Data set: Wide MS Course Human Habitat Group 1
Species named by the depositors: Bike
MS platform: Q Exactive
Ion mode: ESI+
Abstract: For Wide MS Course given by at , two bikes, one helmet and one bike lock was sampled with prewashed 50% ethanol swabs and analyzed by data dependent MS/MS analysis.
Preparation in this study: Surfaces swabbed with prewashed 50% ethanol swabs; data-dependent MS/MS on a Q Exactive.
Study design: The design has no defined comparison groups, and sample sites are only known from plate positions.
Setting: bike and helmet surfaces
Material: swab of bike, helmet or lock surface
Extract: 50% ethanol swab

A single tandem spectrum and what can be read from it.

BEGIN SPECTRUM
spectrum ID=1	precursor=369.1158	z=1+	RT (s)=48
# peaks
84.045 | 9
84.082 | 9
109.066 | 6 <C7H9O+>
136.077 | 9
152.109 | 8
165.058 | 6
181.100 | 6
185.045 | 51 <C8H9O5+>
186.047 | 6
187.029 | 14
199.030 | 7
205.040 | 8
206.055 | 56 <C9H11NaO4+•>
207.062 | 148 <C9H12NaO4+>
208.069 | 9
215.062 | 7
257.048 | 28
259.051 | 6
266.080 | 8
275.058 | 9
339.109 | 10
369.115 | 999 <precursor>
END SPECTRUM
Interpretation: C15H22NaO9+; most likely C15H22O9 as [M+Na]+. No structure assigned. (p = 0.90)
